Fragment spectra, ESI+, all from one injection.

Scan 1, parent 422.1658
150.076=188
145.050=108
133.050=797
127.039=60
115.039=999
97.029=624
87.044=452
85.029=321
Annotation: Level 3: related to the [M+NH4]+ ion of Phenyl 6-O-[(2R,3R,4R)-3,4-dihydroxy-4-(hydroxymethyl)tetrahydro-2-furanyl]-beta-D-glucopyranoside, OCC1(O)COC(OCC2OC(Oc3ccccc3)C(O)C(O)C2O)C1O, with +O (+15.9949 Da). So [M+NH4]+ of C17H24O11. Most simply an extra oxygen (hydroxylated or oxidized form), position undetermined. The link is tentative. RT = 31 s.
Fragment ions: 85.029 C4H5O2+; 87.044 C4H7O2+; 97.029 C5H5O2+; 115.039 C5H7O3+; 127.039 C6H7O3+; 133.050 C5H9O4+; 145.050 C6H9O4+; 150.076 C5H12NO4+

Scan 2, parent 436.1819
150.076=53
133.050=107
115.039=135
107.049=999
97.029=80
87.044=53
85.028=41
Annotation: Ion C18H30NO11+, likely [M+NH4]+ of C18H26O11; structure open. Estimated probability 1.00. RT = 33 s.
Ranked candidates for C18H26O11 [M+NH4]+: 5% OCc1ccccc1OC1OC(COC2OCC(O)(CO)C2O)C(O)C(O)C1O; 5% OCc1ccc(OC2OC(COC3OCC(O)(CO)C3O)C(O)C(O)C2O)cc1; 5% OCC1(O)COC(OCC2OC(OCc3ccc(O)cc3)C(O)C(O)C2O)C1O; 4% OCC1OC(OCc2ccc(O)cc2)C(O)C(O)C1(O)C1OCC(O)(CO)C1O; 81% none of these
Fragment ions: 85.028 C4H5O2+; 87.044 C4H7O2+; 97.029 C5H5O2+; 107.049 C7H7O+; 115.039 C5H7O3+; 133.050 C5H9O4+; 150.076 C5H12NO4+

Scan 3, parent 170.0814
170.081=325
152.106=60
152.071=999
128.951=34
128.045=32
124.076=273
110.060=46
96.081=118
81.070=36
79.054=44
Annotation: Ion C8H12NO3+, likely [M+H]+ of C8H11NO3; structure open. Estimated probability 0.83. RT = 35 s.
Fragment ions: 79.054 C6H7+; 96.081 C6H10N+; 110.060 C6H8NO+; 124.076 C7H10NO+; 152.071 C8H10NO2+; 170.081 C8H12NO3+ precursor

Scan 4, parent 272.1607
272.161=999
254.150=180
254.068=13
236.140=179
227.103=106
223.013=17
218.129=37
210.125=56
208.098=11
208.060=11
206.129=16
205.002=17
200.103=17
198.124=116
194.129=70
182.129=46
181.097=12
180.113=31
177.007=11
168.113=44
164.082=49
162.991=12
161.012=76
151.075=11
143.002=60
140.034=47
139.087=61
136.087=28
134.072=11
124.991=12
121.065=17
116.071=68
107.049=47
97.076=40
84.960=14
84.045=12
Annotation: Ion C12H22N3O4+, likely [M+H]+ of C12H21N3O4; structure open. Estimated probability 0.93. RT = 35 s.
Fragment ions: 84.045 C4H6NO+; 97.076 C5H9N2+; 107.049 C7H7O+; 116.071 C5H10NO2+; 121.065 C8H9O+; 134.072 C7H8N3+; 136.087 C7H10N3+; 139.087 C7H11N2O+; 140.034 C6H6NO3+; 151.075 C9H11O2+; 168.113 C8H14N3O+; 180.113 C9H14N3O+; 181.097 C9H13N2O2+; 182.129 C9H16N3O+; 194.129 C10H16N3O+; 198.124 C9H16N3O2+; 200.103 C8H14N3O3+; 206.129 C11H16N3O+; 208.098 C11H14NO3+; 210.125 C10H16N3O2+; 218.129 C12H16N3O+; 227.103 C10H15N2O4+; 236.140 C12H18N3O2+; 254.150 C12H20N3O3+; 272.161 C12H22N3O4+ precursor

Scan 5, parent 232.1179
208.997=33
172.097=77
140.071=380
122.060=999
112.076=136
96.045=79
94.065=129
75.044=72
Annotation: The ion is C10H18NO5+. Estimated probability 0.97. RT = 36 s.
Fragment ions: 75.044 C3H7O2+; 94.065 C6H8N+; 96.045 C5H6NO+; 112.076 C6H10NO+; 122.060 C7H8NO+; 140.071 C7H10NO2+; 172.097 C8H14NO3+

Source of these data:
Source: Cucumis melo
MS platform: Q Exactive
Sample: material: leaf 6; treatment: Pseudomonas 1606 and 3610 together
Title: bacterized plants
